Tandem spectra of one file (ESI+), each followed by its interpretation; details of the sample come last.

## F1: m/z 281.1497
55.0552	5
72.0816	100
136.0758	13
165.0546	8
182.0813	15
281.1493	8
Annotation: Neutral formula C14H20N2O4 ([M+H]+); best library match Val-Tyr, SMILES CC(C)C(N)C(=O)NC(Cc1ccc(O)cc1)C(=O)O. Class: Carboxylic acids and derivatives. tR 66 s.
Fragment ions: 55.0552 C4H7+; 72.0816 C4H10N+ valine immonium; 136.0758 C8H10NO+ tyrosine immonium; 165.0546 C9H9O3+ (*C(Cc1ccc(O)cc1)C(=O)O); 182.0813 C9H12NO3+ (*NC(Cc1ccc(O)cc1)C(=O)O); 281.1493 C14H21N2O4+ (precursor)

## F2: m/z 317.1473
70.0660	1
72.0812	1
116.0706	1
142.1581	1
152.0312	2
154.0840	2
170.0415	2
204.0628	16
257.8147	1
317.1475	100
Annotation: Composition C15H22N2NaO4+; not identified further. tR 67 s.
Fragment ions: 70.0660 C4H8N+; 72.0812 C4H10N+; 116.0706 C5H10NO2+; 154.0840 C6H13NNaO2+; 204.0628 C9H11NNaO3+; 317.1475 C15H22N2NaO4+ (precursor)
Candidates for C15H22N2O4 [M+Na]+, with the chance of each: H-Leu-Tyr-OH, CC(C)CC(N)C(=O)NC(Cc1ccc(O)cc1)C(=O)O, p=0.12; something else, p=0.88

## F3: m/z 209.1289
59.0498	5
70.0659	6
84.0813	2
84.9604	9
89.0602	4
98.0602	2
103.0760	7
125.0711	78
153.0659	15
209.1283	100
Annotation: Composition C11H17N2O2+; not identified further. tR 70 s.
Fragment ions: 59.0498 C3H7O+; 70.0659 C4H8N+; 103.0760 C5H11O2+; 125.0711 C6H9N2O+ (loss of C5H8O); 153.0659 C7H9N2O2+ (loss of C4H8); 209.1283 C11H17N2O2+ (precursor)

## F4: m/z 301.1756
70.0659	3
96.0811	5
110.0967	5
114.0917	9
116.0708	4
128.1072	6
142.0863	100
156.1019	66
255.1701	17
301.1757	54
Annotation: Ion C14H25N2O5+, likely [M+H]+ of C14H24N2O5; structure open. Likely class: Carboxylic acids and derivatives. tR 71 s.
Fragment ions: 96.0811 C6H10N+; 110.0967 C7H12N+; 114.0917 C6H12NO+; 116.0708 C5H10NO2+; 128.1072 C7H14NO+; 142.0863 C7H12NO2+; 156.1019 C8H14NO2+; 255.1701 C13H23N2O3+ (loss of CH2O2); 301.1757 C14H25N2O5+ (precursor)

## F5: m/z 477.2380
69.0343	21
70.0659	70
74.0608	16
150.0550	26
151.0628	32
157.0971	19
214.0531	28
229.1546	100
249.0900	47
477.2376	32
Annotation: Composition C20H37N4O7S+; not identified further. Likely class: Polypeptides. tR 72 s.
Fragment ions: 69.0343 C4H5O+; 70.0659 C4H8N+; 74.0608 C3H8NO+; 150.0550 C8H8NO2+; 151.0628 C6H7N4O+; 157.0971 C7H13N2O2+; 229.1546 C11H21N2O3+; 249.0900 C15H11N3O+•; 477.2376 C20H37N4O7S+ (precursor)

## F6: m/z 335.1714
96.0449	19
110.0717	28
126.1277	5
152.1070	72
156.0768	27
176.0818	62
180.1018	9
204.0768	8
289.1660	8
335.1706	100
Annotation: Composition C16H23N4O4+; not identified further. tR 72 s.
Fragment ions: 96.0449 C5H6NO+; 110.0717 C5H8N3+; 126.1277 C8H16N+; 152.1070 C9H14NO+; 156.0768 C6H10N3O2+; 176.0818 C9H10N3O+; 180.1018 C10H14NO2+; 204.0768 C10H10N3O2+; 289.1660 C15H21N4O2+ (loss of CH2O2); 335.1706 C16H23N4O4+ (precursor)

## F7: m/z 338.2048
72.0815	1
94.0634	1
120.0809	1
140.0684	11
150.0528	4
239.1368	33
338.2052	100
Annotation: Ion C15H29N3NaO4+, likely [M+Na]+ of C15H29N3O4; structure open. tR 72 s.
Fragment ions: 72.0815 C4H10N+; 140.0684 C5H11NNaO2+; 150.0528 C6H9NNaO2+; 239.1368 C10H20N2NaO3+ (loss of C5H9NO); 338.2052 C15H29N3NaO4+ (precursor)
Candidates for C15H29N3O4 [M+Na]+, with the chance of each: CC(C)C(N)C(=O)NC(C(=O)NC(C(=O)O)C(C)C)C(C)C, p=0.35; something else, p=0.65

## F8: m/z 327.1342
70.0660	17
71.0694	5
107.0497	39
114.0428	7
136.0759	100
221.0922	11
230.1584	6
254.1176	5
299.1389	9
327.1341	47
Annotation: Composition C18H19N2O4+; not identified further. tR 73 s.
Fragment ions: 70.0660 C4H8N+; 107.0497 C7H7O+; 136.0759 C8H10NO+; 221.0922 C11H13N2O3+; 254.1176 C16H16NO2+ (loss of C2H3NO2); 299.1389 C17H19N2O3+ (loss of CO); 327.1341 C18H19N2O4+ (precursor)

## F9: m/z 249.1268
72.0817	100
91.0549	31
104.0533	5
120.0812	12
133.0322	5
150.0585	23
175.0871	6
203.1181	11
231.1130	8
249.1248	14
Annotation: Level 3: C10H20N2O3S | [M+H]+ | O=C(O)C(CCSC)NC(=O)C(N)C(C)C or isomer. tR 75 s.
Fragment ions: 72.0817 C4H10N+; 104.0533 C4H10NS+; 133.0322 C5H9O2S+; 150.0585 C5H12NO2S+ (loss of C5H9NO); 249.1248 C10H21N2O3S+ (precursor)

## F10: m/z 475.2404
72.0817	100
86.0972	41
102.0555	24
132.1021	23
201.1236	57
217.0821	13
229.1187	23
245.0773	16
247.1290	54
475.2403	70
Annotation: Ion C20H35N4O9+, likely [M+H]+ of C20H34N4O9; structure open. tR 75 s.
Fragment ions: 72.0817 C4H10N+; 86.0972 C5H12N+; 102.0555 C4H8NO2+; 132.1021 C6H14NO2+; 201.1236 C9H17N2O3+; 217.0821 C8H13N2O5+; 229.1187 C10H17N2O4+; 245.0773 C9H13N2O6+; 247.1290 C10H19N2O5+; 475.2403 C20H35N4O9+ (precursor)

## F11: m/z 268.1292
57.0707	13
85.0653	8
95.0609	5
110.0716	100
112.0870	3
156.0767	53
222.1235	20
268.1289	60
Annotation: Ion C12H18N3O4+, likely [M+H]+ of C12H17N3O4; structure open. Likely class: Carboxylic acids and derivatives. tR 76 s.
Fragment ions: 57.0707 C4H9+; 85.0653 C5H9O+; 95.0609 C5H7N2+; 110.0716 C5H8N3+; 156.0767 C6H10N3O2+; 222.1235 C11H16N3O2+ (loss of CH2O2); 268.1289 C12H18N3O4+ (precursor)

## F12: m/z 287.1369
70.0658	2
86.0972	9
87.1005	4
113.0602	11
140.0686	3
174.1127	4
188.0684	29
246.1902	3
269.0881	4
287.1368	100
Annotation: Ion C14H20N2NaO3+, likely [M+Na]+ of C14H20N2O3; structure open. Likely class: Carboxylic acids and derivatives. tR 78 s.
Fragment ions: 70.0658 C4H8N+; 86.0972 C5H12N+; 113.0602 C6H9O2+; 140.0686 C5H11NNaO2+; 174.1127 C8H16NO3+; 188.0684 C9H11NNaO2+ (loss of C5H9NO); 287.1368 C14H20N2NaO3+ (precursor)
Candidates for C14H20N2O3 [M+Na]+, with the chance of each: Phenylalanylvaline, CC(C)C(NC(=O)C(N)Cc1ccccc1)C(=O)O, p=0.14; Valylphenylalanine, CC(C)C(N)C(=O)NC(Cc1ccccc1)C(=O)O, p=0.11; CC(C)C(NC(=O)CNCc1ccccc1)C(=O)O, p=0.09; something else, p=0.66

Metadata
Acquired on: Q Exactive Focus
Preparation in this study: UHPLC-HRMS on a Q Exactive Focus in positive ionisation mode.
Run type: pooled QC
Method: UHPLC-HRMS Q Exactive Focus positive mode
Study: PA M1 PA14 dataset workshop material
Accession: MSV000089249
